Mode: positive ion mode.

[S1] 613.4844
strong (>30%): 67.0550 [C5H7+] 69.0707 [C5H9+] 79.0550 [C6H7+] 81.0706 [C6H9+] 83.0863 [C6H11+] 93.0705 [C7H9+] 95.0861 [C7H11+] 105.0705 [C8H9+] 107.0861 [C8H11+] 109.1016 [C8H13+] 119.0859 [C9H11+] 121.1016 131.0858 [C10H11+] 133.1015 135.1171 145.1016 [C11H13+] 147.1172 [C11H15+] 159.1172 [C12H15+] 161.1329 [C12H17+]
medium (5-30%): 55.0550 [C4H7+] 89.0604 91.0548 [C7H7+] 97.1018 [C7H13+] 123.1172 [C9H15+] 143.0856 [C11H11+] 149.1328 [C11H17+] 157.1015 [C12H13+] 171.1170 [C13H15+] 173.1328 [C13H17+] 175.1489 [C13H19+] 185.1330 [C14H17+] 187.1486 [C14H19+] 199.1490 [C15H19+] 201.1638 [C15H21+] 241.1962 259.2061 [C18H27O+]
Interpretation: [M+H]+ of DG 36:6, C39H64O5; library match, given at the level the spectrum supports. Sum composition; the individual chains are not resolved. Belongs to diacylglycerol. Elutes at 8.6 min.

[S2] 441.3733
strong (>30%): 55.0549 [C4H7+] 69.0704 [C5H9+] 81.0703 [C6H9+] 95.0858 [C7H11+] 97.1015 107.0857 [C8H11+] 109.1013 [C8H13+] 121.1012 123.1169 [C9H15+] 135.1167 149.1324 [C11H17+]
medium (5-30%): 57.0705 [C4H9+] 67.0547 [C5H7+] 83.0859 [C6H11+] 93.0703 [C7H9+] 105.0702 [C8H9+] 111.1172 119.0855 [C9H11+] 133.1009 137.1324 145.1009 [C11H13+] 147.1168 [C11H15+] 149.0961 161.1321 [C12H17+] 163.1477 [C12H19+] 167.1060 175.1479 [C13H19+] 177.1637 179.1065 181.1219 189.1635 [C14H21+] 191.1792 193.1221 205.1949 231.2094 245.2261
Interpretation: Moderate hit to Protopanaxatriol, C12C(O)CC3(C)C(CC(O)C4C(C(C)(O)CCC=C(C)C)CCC43C)C1(C)CCC(O)C2(C)C; C30H52O4 as [M+H-2H2O]+. The formula is firmer than the structure. Compound class: Lipids and lipid-like molecules / Prenol lipids. Elutes at 8.7 min.

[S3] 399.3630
strong (>30%): 97.0651 [C6H9O+] 109.0650 [C7H9O+]
medium (5-30%): 57.0705 69.0704 71.0861 [C5H11+] 81.0702 [C6H9+] 83.0496 [C5H7O+] 83.0860 95.0858 [C7H11+] 97.1015 [C7H13+] 107.0858 [C8H11+] 109.1014 121.1022 123.0806 [C8H11O+] 135.1166 159.1167 [C12H15+] 399.3630 [precursor]
weak (<5%): 55.0549 85.1017 [C6H13+] 93.0702 98.0683 105.0699 110.0681 119.0858 123.1169 [C9H15+] 133.1013 145.1014 [C11H13+] 147.1162 [C11H15+] 149.1326 [C11H17+] 161.1322 [C12H17+] 163.1119 [C11H15O+] 163.1472 173.1330 255.2104 311.2940 381.3529 [C28H45+ (H2O lost)]
Interpretation: [M+H]+ of C28H46O. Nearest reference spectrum Brassicasterol, CC(C)C(C)C=CC(C)C1CCC2C3CC=C4CC(O)CCC4(C)C3CCC12C; the fit is partial, so an isomer is as likely. (Steroids and steroid derivatives). Elutes at 9.7 min.

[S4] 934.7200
strong (>30%): 67.0549 [C5H7+] 79.0548 [C6H7+] 81.0705 [C6H9+] 93.0704 [C7H9+] 95.0860 [C7H11+] 107.0860 [C8H11+] 109.1018 [C8H13+] 319.2242 637.4797 638.4826 [C33H68NO10+] 653.4742 654.4812 [C33H68NO11+] 934.7181 [precursor]
medium (5-30%): 69.0704 [C5H9+] 82.0737 83.0860 [C6H11+] 91.0547 [C7H7+] 96.0892 97.1017 [C7H13+] 105.0703 [C8H9+] 111.1174 [C8H15+] 119.0857 [C9H11+] 121.1015 123.1168 [C9H15+] 133.1016 135.1172 145.1010 [C11H13+] 147.1169 [C11H15+] 149.1324 [C11H17+] 161.1326 [C12H17+] 163.1483 [C12H19+] 173.1334 [C13H17+] 261.2218 [C18H29O+] 301.2126 320.2276
weak (<5%): 131.0854 [C10H11+]
Interpretation: Formula only (level 4): ion C51H100NO13+; adduct uncertain. Elutes at 10.6 min.

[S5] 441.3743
strong (>30%): 55.0551 [C4H7+] 63.9879 69.0706 [C5H9+] 81.0705 [C6H9+] 95.0861 [C7H11+] 97.1017 107.0860 [C8H11+] 109.1017 [C8H13+] 121.1015 123.1173 [C9H15+] 135.1170
medium (5-30%): 57.0705 [C4H9+] 63.9843 67.0547 [C5H7+] 83.0862 [C6H11+] 93.0705 [C7H9+] 105.0704 [C8H9+] 111.1172 119.0856 [C9H11+] 123.0807 133.1016 137.1322 147.1171 [C11H15+] 149.0964 149.1325 [C11H17+] 159.1170 [C12H15+] 161.1323 [C12H17+] 163.1482 [C12H19+] 167.1063 175.1481 [C13H19+] 177.1645 181.1221 189.1647 [C14H21+] 205.1958 231.2109 245.2250
Interpretation: Formula C30H52O4, ion [M+H-2H2O]+. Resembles Protopanaxatriol (CC(C)=CCCC(C)(O)C1CCC2(C)C1C(O)CC1C3(C)CCC(O)C(C)(C)C3C(O)CC12C) but not peak for peak; possibly an isomer. Compound class: Lipids and lipid-like molecules > Prenol lipids. Elutes at 8.8 min.

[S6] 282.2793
strong (>30%): 69.0706 [C5H9+] 83.0861 [C6H11+] 147.1169 [C11H15+]
medium (5-30%): 55.0550 [C4H7+] 57.0707 [C4H9+] 71.0862 [C5H11+] 81.0704 [C6H9+] 85.1018 [C6H13+] 86.0605 [C4H8NO+] 95.0860 [C7H11+] 97.0653 [C6H9O+] 97.1017 [C7H13+] 100.0761 [C5H10NO+] 109.1015 [C8H13+] 111.0808 [C7H11O+] 111.1173 [C8H15+] 114.0917 [C6H12NO+] 121.1014 125.0964 [C8H13O+] 135.1171 149.1326 [C11H17+] 159.1172 185.1328 282.2797 [precursor]
weak (<5%): 63.9979 64.0017 67.0548 [C5H7+] 93.0702 [C7H9+] 107.0859 [C8H11+] 123.1169 [C9H15+] 128.1074 [C7H14NO+] 163.1479 171.1169 197.1324 240.2685 [C16H34N+ (C2H2O lost)] 247.2421
Interpretation: C18H36NO+ fits the precursor and fragments; [M+H]+ of C18H35NO. Structure not assigned. Elutes at 8.6 min.

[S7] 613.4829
strong (>30%): 67.0549 [C5H7+] 69.0705 [C5H9+] 79.0548 [C6H7+] 81.0704 [C6H9+] 93.0702 [C7H9+] 95.0495 95.0859 [C7H11+] 107.0858 [C8H11+] 109.1014 [C8H13+] 133.1011 151.1117 179.1431 [C12H19O+]
medium (5-30%): 55.0550 [C4H7+] 57.0705 [C4H9+] 71.0861 [C5H11+] 81.0339 83.0496 83.0860 [C6H11+] 89.0601 91.0546 [C7H7+] 97.0650 97.1013 [C7H13+] 99.0807 [C6H11O+] 105.0701 [C8H9+] 109.0648 119.0857 [C9H11+] 121.1014 123.1166 [C9H15+] 125.0967 131.0857 [C10H11+] 135.1167 145.1009 [C11H13+] 147.1167 [C11H15+] 149.1321 [C11H17+] 161.1323 [C12H17+] 277.2158
Interpretation: Level 3: C39H64O5 | [M+H]+ | DG 36:6 or isomer. Only the total of carbons and double bonds is known. Belongs to diacylglycerol. Elutes at 8.9 min.

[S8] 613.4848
strong (>30%): 67.0549 [C5H7+] 69.0706 [C5H9+] 79.0547 [C6H7+] 81.0704 [C6H9+] 93.0703 [C7H9+] 95.0860 [C7H11+] 105.0702 [C8H9+] 107.0859 [C8H11+] 109.1016 [C8H13+] 119.0856 [C9H11+] 121.1014 131.0855 [C10H11+] 133.1013 135.1169 145.1011 [C11H13+] 147.1168 [C11H15+] 159.1170 [C12H15+] 161.1324 [C12H17+]
medium (5-30%): 55.0549 [C4H7+] 57.0341 [C3H5O+] 57.0706 [C4H9+] 71.0862 [C5H11+] 83.0860 [C6H11+] 89.0601 91.0546 [C7H7+] 97.1016 [C7H13+] 123.1172 [C9H15+] 149.1324 [C11H17+] 157.1014 [C12H13+] 163.1485 [C12H19+] 171.1168 [C13H15+] 173.1324 [C13H17+] 175.1483 [C13H19+] 185.1327 [C14H17+] 187.1478 [C14H19+] 259.2057 [C18H27O+]
Interpretation: DG 36:6, C39H64O5, [M+H]+ (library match). Compound class: diacylglycerol. Elutes at 8.6 min.

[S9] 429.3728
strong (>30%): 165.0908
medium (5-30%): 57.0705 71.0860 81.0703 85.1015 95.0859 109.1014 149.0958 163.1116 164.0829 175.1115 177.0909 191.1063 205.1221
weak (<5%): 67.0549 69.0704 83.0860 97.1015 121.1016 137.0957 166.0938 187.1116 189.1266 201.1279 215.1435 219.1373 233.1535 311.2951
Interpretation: No annotation. Elutes at 10.5 min.

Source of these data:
Organism or sample type: Euphorbiaceae
Mass spectrometer: Q-Exactive Plus
Preparation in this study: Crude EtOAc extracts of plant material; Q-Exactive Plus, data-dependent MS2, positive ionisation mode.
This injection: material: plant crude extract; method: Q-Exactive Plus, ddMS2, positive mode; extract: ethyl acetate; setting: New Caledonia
Data set: New Caledonian Euphorbiaceae part1
MassIVE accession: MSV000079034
